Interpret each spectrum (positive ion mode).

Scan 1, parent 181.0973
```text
181.097:5 C9H13N2O2+ precursor
140.090:6
139.087:76 C7H11N2O+ loss of C2H2O
125.079:6
124.076:100 C7H10NO+ loss of C2H3NO
122.060:24 C7H8NO+ loss of C2H5NO
110.060:34 C6H8NO+ loss of C3H5NO
109.076:9 C6H9N2+ loss of C3H4O2
96.081:6 C6H10N+ loss of C3H3NO2
70.065:17 C4H8N+ loss of C5H5NO2
```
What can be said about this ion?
The ion is C9H13N2O2+. Confidence 1.00. Eluted at 229 s.

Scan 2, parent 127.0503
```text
127.051:67 C5H7N2O2+ precursor
111.027:8
110.024:100 C5H4NO2+ loss of NH3
109.040:42 C5H5N2O+ loss of H2O
86.060:9
84.960:32
84.045:43 C4H6NO+ loss of HNCO
83.060:38 C4H7N2+ loss of CO2
82.029:34 C4H4NO+ loss of CH3NO
81.045:13 C4H5N2+ loss of CH2O2
```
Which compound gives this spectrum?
Likely formula C5H6N2O2 ([M+H]+, ion C5H7N2O2+). Likely class: Diazines. Confidence 0.99. Eluted at 229 s.
Chance of each structure for C5H6N2O2 [M+H]+: Thymine, Cc1cnc(O)nc1O, p=0.33; 6-hydroxy-5-methyl-1H-pyrazin-2-one, Cc1ncc(=O)[nH]c1O, p=0.04; none of these, p=0.63

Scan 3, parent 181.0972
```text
140.090:7
139.087:71 C7H11N2O+ loss of C2H2O
125.078:6
124.076:100 C7H10NO+ loss of C2H3NO
122.060:19 C7H8NO+ loss of C2H5NO
110.060:35 C6H8NO+ loss of C3H5NO
109.076:12 C6H9N2+ loss of C3H4O2
96.081:7 C6H10N+ loss of C3H3NO2
94.065:4 C6H8N+ loss of C3H5NO2
70.065:14 C4H8N+ loss of C5H5NO2
```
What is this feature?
The ion is C9H13N2O2+. Confidence 1.00. Eluted at 231 s.

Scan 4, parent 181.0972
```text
181.098:5 C9H13N2O2+ precursor
140.090:7
139.087:74 C7H11N2O+ loss of C2H2O
125.079:5
124.076:100 C7H10NO+ loss of C2H3NO
122.060:23 C7H8NO+ loss of C2H5NO
110.060:37 C6H8NO+ loss of C3H5NO
109.076:14 C6H9N2+ loss of C3H4O2
96.081:9 C6H10N+ loss of C3H3NO2
70.065:18 C4H8N+ loss of C5H5NO2
```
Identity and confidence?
The ion is C9H13N2O2+. Confidence 1.00. Eluted at 233 s.

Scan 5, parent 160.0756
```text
160.076:100 C10H10NO+ precursor
143.073:12 C10H9N+•
142.065:7 C10H8N+ loss of H2O
133.084:7
132.081:62 C9H10N+ loss of CO
131.072:11
130.065:51 C9H8N+ loss of CH2O
118.065:5 C8H8N+ loss of C2H2O
117.057:12 C8H7N+•
115.054:21 C9H7+ loss of CH3NO
```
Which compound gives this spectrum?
The ion is C10H10NO+. Likely class: Quinolines and derivatives. Confidence 1.00. Eluted at 233 s.

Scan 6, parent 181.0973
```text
140.090:9
139.087:93 C7H11N2O+ loss of C2H2O
125.079:6
124.076:100 C7H10NO+ loss of C2H3NO
122.060:23 C7H8NO+ loss of C2H5NO
111.092:5 C6H11N2+ loss of C3H2O2
110.060:47 C6H8NO+ loss of C3H5NO
109.076:7 C6H9N2+ loss of C3H4O2
96.081:6 C6H10N+ loss of C3H3NO2
70.065:22 C4H8N+ loss of C5H5NO2
```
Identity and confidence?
The ion is C9H13N2O2+. Confidence 1.00. Eluted at 235 s.

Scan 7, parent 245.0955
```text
182.101:11
181.098:100 C9H13N2O2+ loss of CH4OS
153.102:2
127.051:5 C5H7N2O2+ loss of C5H10OS
125.071:10 C6H9N2O+ loss of C4H8O2S
124.076:3
70.065:2
```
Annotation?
Likely formula C10H16N2O3S ([M+H]+, ion C10H17N2O3S+). Likely class: Carboxylic acids and derivatives. Confidence 1.00. Eluted at 245 s.
Chance of each structure for C10H16N2O3S [M+H]+: Cyclo(L-Pro-OMet), C[S+]([O-])CCC1NC(=O)C2CCCN2C1=O, p=0.46; none of these, p=0.54

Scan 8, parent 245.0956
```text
182.101:12
181.098:100 C9H13N2O2+ loss of CH4OS
153.102:3
127.050:7 C5H7N2O2+ loss of C5H10OS
125.071:11 C6H9N2O+ loss of C4H8O2S
124.076:2
84.044:1
70.065:2
```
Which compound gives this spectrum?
Likely formula C10H16N2O3S ([M+H]+, ion C10H17N2O3S+). Likely class: Carboxylic acids and derivatives. Confidence 1.00. Eluted at 246 s.
Chance of each structure for C10H16N2O3S [M+H]+: Cyclo(L-Pro-OMet), C[S+]([O-])CCC1NC(=O)C2CCCN2C1=O, p=0.46; none of these, p=0.54

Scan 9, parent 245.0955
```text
182.101:11
181.097:100 C9H13N2O2+ loss of CH4OS
153.102:3
128.054:1
127.050:11 C5H7N2O2+ loss of C5H10OS
125.071:11 C6H9N2O+ loss of C4H8O2S
124.076:2
110.024:1
84.045:1
70.065:3
```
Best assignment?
Likely formula C10H16N2O3S ([M+H]+, ion C10H17N2O3S+). Likely class: Carboxylic acids and derivatives. Confidence 0.99. Eluted at 247 s.
Chance of each structure for C10H16N2O3S [M+H]+: Cyclo(L-Pro-OMet), C[S+]([O-])CCC1NC(=O)C2CCCN2C1=O, p=0.46; none of these, p=0.54

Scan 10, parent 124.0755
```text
124.076:76 C7H10NO+ precursor
107.061:8
97.084:7
96.081:100 C6H10N+ loss of CO
94.065:9 C6H8N+ loss of CH2O
81.058:8
80.050:8 C5H6N+ loss of C2H4O
79.054:11 C6H7+ loss of CH3NO
69.070:14 C5H9+ loss of C2HNO
68.050:6 C4H6N+ loss of C3H4O
```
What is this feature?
The ion is C7H10NO+. Confidence 1.00. Eluted at 254 s.

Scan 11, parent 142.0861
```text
142.087:100 C7H12NO2+ precursor
126.038:3
125.079:4
124.076:48 C7H10NO+ loss of H2O
113.030:9
100.040:4 C4H6NO2+ loss of C3H6
96.081:19 C6H10N+ loss of CH2O2
82.029:5 C4H4NO+ loss of C3H8O
81.070:5 C6H9+ loss of CH3NO2
79.054:5 C6H7+ loss of CH5NO2
```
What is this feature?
Likely formula C7H11NO2 ([M+H]+, ion C7H12NO2+). Confidence 0.89. Eluted at 255 s.

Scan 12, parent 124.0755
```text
124.076:79 C7H10NO+ precursor
97.084:8
96.081:100 C6H10N+ loss of CO
94.065:8 C6H8N+ loss of CH2O
81.070:5 C6H9+ loss of HNCO
81.057:7
80.050:6 C5H6N+ loss of C2H4O
79.054:11 C6H7+ loss of CH3NO
69.070:11 C5H9+ loss of C2HNO
68.049:5 C4H6N+ loss of C3H4O
```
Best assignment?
The ion is C7H10NO+. Confidence 1.00. Eluted at 255 s.

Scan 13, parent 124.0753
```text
124.076:87 C7H10NO+ precursor
97.084:7
96.081:100 C6H10N+ loss of CO
94.065:7 C6H8N+ loss of CH2O
81.070:6 C6H9+ loss of HNCO
81.057:7
80.050:6 C5H6N+ loss of C2H4O
79.054:10 C6H7+ loss of CH3NO
69.070:13 C5H9+ loss of C2HNO
68.050:5 C4H6N+ loss of C3H4O
```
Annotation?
The ion is C7H10NO+. Confidence 1.00. Eluted at 258 s.

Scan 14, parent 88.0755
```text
88.076:100 C4H10NO+ precursor
86.060:51
73.052:38
72.045:39 C3H6NO+ loss of CH4
71.068:4
71.049:9 C4H7O+ loss of NH3
70.065:78 C4H8N+ loss of H2O
69.033:13
68.050:4
59.036:7
```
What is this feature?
Likely formula C4H9NO ([M+H]+, ion C4H10NO+). Confidence 0.98. Eluted at 260 s.
Chance of each structure for C4H9NO [M+H]+: Isobutyramide, CC(C)C(N)=O, p=0.17; Butyramide, CCCC(N)=O, p=0.12; Dimethylacetamide, CC(=O)N(C)C, p=0.04; none of these, p=0.67

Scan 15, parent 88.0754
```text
88.076:100 C4H10NO+ precursor
86.060:37
73.052:18
72.938:6
72.044:24 C3H6NO+ loss of CH4
71.049:11 C4H7O+ loss of NH3
70.065:55 C4H8N+ loss of H2O
69.033:11
68.050:2
59.036:2
```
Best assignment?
Likely formula C4H9NO ([M+H]+, ion C4H10NO+). Confidence 0.98. Eluted at 262 s.
Chance of each structure for C4H9NO [M+H]+: Isobutyramide, CC(C)C(N)=O, p=0.17; Butyramide, CCCC(N)=O, p=0.12; Dimethylacetamide, CC(=O)N(C)C, p=0.04; none of these, p=0.67

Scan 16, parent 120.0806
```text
120.081:38 C8H10N+ precursor
105.045:27
103.054:100 C8H7+ loss of NH3
96.081:13
92.050:56 C6H6N+ loss of C2H4
91.054:21 C7H7+ loss of CH3N
78.985:12
77.039:21 C6H5+ loss of C2H5N
72.081:11
65.039:40 C5H5+ loss of C3H5N
```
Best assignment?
The ion is C8H10N+. May be an in-source fragment. Confidence 1.00. Eluted at 263 s.

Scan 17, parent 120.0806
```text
120.081:33 C8H10N+ precursor
105.045:27
103.054:100 C8H7+ loss of NH3
92.050:56 C6H6N+ loss of C2H4
91.054:22 C7H7+ loss of CH3N
79.054:16 C6H7+ loss of C2H3N
78.985:17
77.039:20 C6H5+ loss of C2H5N
72.081:14
65.039:36 C5H5+ loss of C3H5N
```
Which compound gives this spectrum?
The ion is C8H10N+. May be an in-source fragment. Confidence 1.00. Eluted at 264 s.

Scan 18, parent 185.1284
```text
185.129:54 C9H17N2O2+ precursor
154.106:7
153.103:59 C8H13N2O+ loss of CH4O
142.087:5 C7H12NO2+ loss of C2H5N
125.079:13
124.076:100 C7H10NO+ loss of C2H7NO
123.092:7 C7H11N2+ loss of C2H6O2
122.084:14 C7H10N2+•
121.076:20 C7H9N2+ loss of C2H8O2
96.081:20 C6H10N+ loss of C3H7NO2
```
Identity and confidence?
Likely formula C9H16N2O2 ([M+H]+, ion C9H17N2O2+). Confidence 0.96. Eluted at 268 s.

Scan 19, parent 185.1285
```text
185.129:45 C9H17N2O2+ precursor
153.103:47 C8H13N2O+ loss of CH4O
138.091:11 C8H12NO+ loss of CH5NO
125.079:11
124.076:100 C7H10NO+ loss of C2H7NO
123.092:4 C7H11N2+ loss of C2H6O2
122.084:12 C7H10N2+•
121.076:15 C7H9N2+ loss of C2H8O2
96.081:25 C6H10N+ loss of C3H7NO2
82.066:5 C5H8N+ loss of C4H9NO2
```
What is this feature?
Likely formula C9H16N2O2 ([M+H]+, ion C9H17N2O2+). Confidence 0.95. Eluted at 270 s.

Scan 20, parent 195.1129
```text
193.134:12
154.106:11
153.103:100 C8H13N2O+ loss of C2H2O
151.087:11 C8H11N2O+ loss of C2H4O
137.071:22 C7H9N2O+ loss of C3H6O
136.076:11 C8H10NO+ loss of C2H5NO
123.092:8 C7H11N2+ loss of C3H4O2
122.084:20 C7H10N2+•
121.076:25 C7H9N2+ loss of C3H6O2
70.065:13 C4H8N+ loss of C6H7NO2
```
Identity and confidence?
The ion is C10H15N2O2+. Confidence 1.00. Eluted at 272 s.

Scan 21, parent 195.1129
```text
193.134:12
154.106:9
153.103:100 C8H13N2O+ loss of C2H2O
151.087:7 C8H11N2O+ loss of C2H4O
137.071:10 C7H9N2O+ loss of C3H6O
136.076:8 C8H10NO+ loss of C2H5NO
123.091:7 C7H11N2+ loss of C3H4O2
122.084:19 C7H10N2+•
121.076:24 C7H9N2+ loss of C3H6O2
70.065:6 C4H8N+ loss of C6H7NO2
```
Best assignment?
Likely formula C10H14N2O2 ([M+H]+, ion C10H15N2O2+). Confidence 0.97. Eluted at 274 s.

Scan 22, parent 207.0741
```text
205.095:93
193.077:48
191.082:48
190.032:44
188.070:52
167.082:97 C8H11N2O2+ loss of HNaO
151.087:100
124.076:77 C7H10NO+ loss of CH2NNaO2
84.960:73
70.065:56 C4H8N+ loss of C4H4NNaO3
```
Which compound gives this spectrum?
The ion is C8H12N2NaO3+. Another ion of the same compound would help confirm this. Confidence 0.93. Eluted at 275 s.

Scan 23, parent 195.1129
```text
195.113:5 C10H15N2O2+ precursor
193.134:9
154.106:9
153.103:100 C8H13N2O+ loss of C2H2O
151.087:5 C8H11N2O+ loss of C2H4O
138.079:5
136.076:8 C8H10NO+ loss of C2H5NO
123.091:6 C7H11N2+ loss of C3H4O2
122.084:20 C7H10N2+•
121.076:21 C7H9N2+ loss of C3H6O2
```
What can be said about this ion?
Likely formula C10H14N2O2 ([M+H]+, ion C10H15N2O2+). Confidence 0.97. Eluted at 277 s.

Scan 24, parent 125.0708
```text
125.071:100 C6H9N2O+ precursor
107.061:10 C6H7N2+ loss of H2O
97.076:94 C5H9N2+ loss of CO
96.081:60
96.068:26
95.061:17 C5H7N2+ loss of CH2O
84.960:15
81.057:9
80.050:19 C5H6N+ loss of CH3NO
79.055:12
```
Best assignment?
Likely formula C6H8N2O ([M+H]+, ion C6H9N2O+). Confidence 0.94. Eluted at 279 s.
Chance of each structure for C6H8N2O [M+H]+: Cn1cnc(CC=O)c1, p=0.20; none of these, p=0.80

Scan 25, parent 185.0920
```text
141.103:4 C7H13N2O+ loss of CO2
138.091:5
125.079:9
124.076:100 C7H10NO+ loss of CH3NO2
98.096:7 C6H12N+ loss of C2HNO3
97.084:5
96.081:64 C6H10N+ loss of C2H3NO3
82.065:18 C5H8N+ loss of C3H5NO3
81.070:9 C6H9+ loss of C2H4N2O3
79.054:6 C6H7+ loss of C2H6N2O3
```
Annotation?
The ion is C8H13N2O3+. Confidence 0.99. Eluted at 280 s.

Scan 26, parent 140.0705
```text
140.071:13 C7H10NO2+ precursor
124.076:19
120.045:39
112.076:34 C6H10NO+ loss of CO
96.081:16 C6H10N+ loss of CO2
94.065:5 C6H8N+ loss of CH2O2
92.050:35 C6H6N+ loss of CH4O2
70.065:100 C4H8N+ loss of C3H2O2
68.050:5 C4H6N+ loss of C3H4O2
65.039:7 C5H5+ loss of C2H5NO2
```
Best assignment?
Likely formula C7H9NO2 ([M+H]+, ion C7H10NO2+). Confidence 0.82. Eluted at 283 s.

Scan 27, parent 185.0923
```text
141.102:3
138.091:2
125.079:11
124.076:100 C7H10NO+ loss of CH3NO2
98.097:7 C6H12N+ loss of C2HNO3
97.084:5
96.081:60 C6H10N+ loss of C2H3NO3
82.065:15 C5H8N+ loss of C3H5NO3
81.070:9 C6H9+ loss of C2H4N2O3
79.054:5 C6H7+ loss of C2H6N2O3
```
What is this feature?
The ion is C8H13N2O3+. Confidence 0.99. Eluted at 283 s.

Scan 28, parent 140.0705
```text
140.071:12 C7H10NO2+ precursor
124.076:22
122.060:6 C7H8NO+ loss of H2O
120.045:46
112.076:37 C6H10NO+ loss of CO
96.081:14 C6H10N+ loss of CO2
92.050:44 C6H6N+ loss of CH4O2
71.013:6 C3H3O2+ loss of C4H7N
70.065:100 C4H8N+ loss of C3H2O2
65.039:7 C5H5+ loss of C2H5NO2
```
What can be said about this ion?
The ion is C7H10NO2+. Confidence 1.00. Eluted at 285 s.

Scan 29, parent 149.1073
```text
149.107:100 C9H13N2+ precursor
134.084:1
133.076:2 C8H9N2+ loss of CH4
122.097:2 C8H12N+ loss of HCN
121.076:14 C7H9N2+ loss of C2H4
110.060:2
108.068:3 C6H8N2+•
94.065:2 C6H8N+ loss of C3H5N
82.065:2 C5H8N+ loss of C4H5N
80.050:2 C5H6N+ loss of C4H7N
```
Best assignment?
Likely formula C9H12N2 ([M+H]+, ion C9H13N2+). Confidence 0.80. Eluted at 298 s.

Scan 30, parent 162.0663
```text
162.067:23 C8H8N3O+ precursor
160.076:2
145.058:1
144.056:11 C8H6N3+ loss of H2O
121.059:7
120.056:100 C6H6N3+ loss of C2H2O
93.045:2
```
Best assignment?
Likely formula C8H7N3O ([M+H]+, ion C8H8N3O+). Confidence 0.98. Eluted at 300 s.
Chance of each structure for C8H7N3O [M+H]+: 4-Acetylimidazo[4,5-c]pyridine, CC(=O)c1nccc2nc[nH]c12, p=0.13; 1-(7H-pyrrolo[2,3-d]pyrimidin-2-yl)ethanone, CC(=O)c1ncc2cc[nH]c2n1, p=0.06; none of these, p=0.81

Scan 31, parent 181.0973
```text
139.087:35 C7H11N2O+ loss of C2H2O
125.079:5
124.076:100 C7H10NO+ loss of C2H3NO
122.060:5 C7H8NO+ loss of C2H5NO
110.060:16 C6H8NO+ loss of C3H5NO
107.049:3
96.081:7 C6H10N+ loss of C3H3NO2
81.070:3
79.054:4 C6H7+ loss of C3H6N2O2
70.065:6 C4H8N+ loss of C5H5NO2
```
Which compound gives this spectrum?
The ion is C9H13N2O2+. Confidence 1.00. Eluted at 301 s.

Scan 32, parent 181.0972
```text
140.090:7
139.087:70 C7H11N2O+ loss of C2H2O
125.079:5
124.076:100 C7H10NO+ loss of C2H3NO
122.060:8 C7H8NO+ loss of C2H5NO
110.060:30 C6H8NO+ loss of C3H5NO
96.081:7 C6H10N+ loss of C3H3NO2
81.070:3
79.054:4 C6H7+ loss of C3H6N2O2
70.065:12 C4H8N+ loss of C5H5NO2
```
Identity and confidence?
The ion is C9H13N2O2+. Confidence 1.00. Eluted at 303 s.

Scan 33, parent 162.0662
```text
162.067:20 C8H8N3O+ precursor
160.077:1
145.060:1
144.056:11 C8H6N3+ loss of H2O
121.059:8
120.056:100 C6H6N3+ loss of C2H2O
93.045:2
```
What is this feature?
Likely formula C8H7N3O ([M+H]+, ion C8H8N3O+). Confidence 0.98. Eluted at 303 s.
Chance of each structure for C8H7N3O [M+H]+: 4-Acetylimidazo[4,5-c]pyridine, CC(=O)c1nccc2nc[nH]c12, p=0.13; 1-(7H-pyrrolo[2,3-d]pyrimidin-2-yl)ethanone, CC(=O)c1ncc2cc[nH]c2n1, p=0.06; none of these, p=0.81

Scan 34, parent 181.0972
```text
181.098:5 C9H13N2O2+ precursor
140.090:10
139.087:100 C7H11N2O+ loss of C2H2O
125.079:4
124.076:69 C7H10NO+ loss of C2H3NO
122.060:12 C7H8NO+ loss of C2H5NO
111.092:4
110.060:42 C6H8NO+ loss of C3H5NO
96.081:4 C6H10N+ loss of C3H3NO2
70.065:16 C4H8N+ loss of C5H5NO2
```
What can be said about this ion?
The ion is C9H13N2O2+. Confidence 1.00. Eluted at 304 s.

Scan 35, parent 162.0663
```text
162.067:19 C8H8N3O+ precursor
144.056:12 C8H6N3+ loss of H2O
121.059:9
120.056:100 C6H6N3+ loss of C2H2O
93.045:2
```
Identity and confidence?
Likely formula C8H7N3O ([M+H]+, ion C8H8N3O+). Confidence 0.98. Eluted at 305 s.
Chance of each structure for C8H7N3O [M+H]+: 4-Acetylimidazo[4,5-c]pyridine, CC(=O)c1nccc2nc[nH]c12, p=0.13; 1-(7H-pyrrolo[2,3-d]pyrimidin-2-yl)ethanone, CC(=O)c1ncc2cc[nH]c2n1, p=0.06; none of these, p=0.81

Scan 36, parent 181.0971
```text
181.098:5 C9H13N2O2+ precursor
140.090:9
140.071:4
139.087:100 C7H11N2O+ loss of C2H2O
124.076:32 C7H10NO+ loss of C2H3NO
122.060:12 C7H8NO+ loss of C2H5NO
111.092:3
111.064:3
110.060:43 C6H8NO+ loss of C3H5NO
70.065:15 C4H8N+ loss of C5H5NO2
```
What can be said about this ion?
The ion is C9H13N2O2+. Confidence 1.00. Eluted at 306 s.

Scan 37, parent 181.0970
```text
181.098:5 C9H13N2O2+ precursor
140.090:9
140.071:3
139.087:100 C7H11N2O+ loss of C2H2O
124.076:17 C7H10NO+ loss of C2H3NO
122.060:11 C7H8NO+ loss of C2H5NO
111.092:4
111.064:3
110.060:43 C6H8NO+ loss of C3H5NO
70.065:15 C4H8N+ loss of C5H5NO2
```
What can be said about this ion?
The ion is C9H13N2O2+. Confidence 1.00. Eluted at 308 s.

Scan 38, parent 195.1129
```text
195.113:59 C10H15N2O2+ precursor
178.062:9
155.081:6 C7H11N2O2+ loss of C3H4
153.103:5 C8H13N2O+ loss of C2H2O
138.054:5 C7H8NO2+ loss of C3H7N
99.063:4
98.060:78 C5H8NO+ loss of C5H7NO
84.081:7 C5H10N+ loss of C5H5NO2
71.069:6
70.065:100 C4H8N+ loss of C6H7NO2
```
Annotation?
The ion is C10H15N2O2+. Confidence 0.99. Eluted at 311 s.

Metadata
Organism: Streptomyces
Acquired on: maXis
Preparation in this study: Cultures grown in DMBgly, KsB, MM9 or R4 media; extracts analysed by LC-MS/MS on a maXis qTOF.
Medium: R4
Strain: SW4
Data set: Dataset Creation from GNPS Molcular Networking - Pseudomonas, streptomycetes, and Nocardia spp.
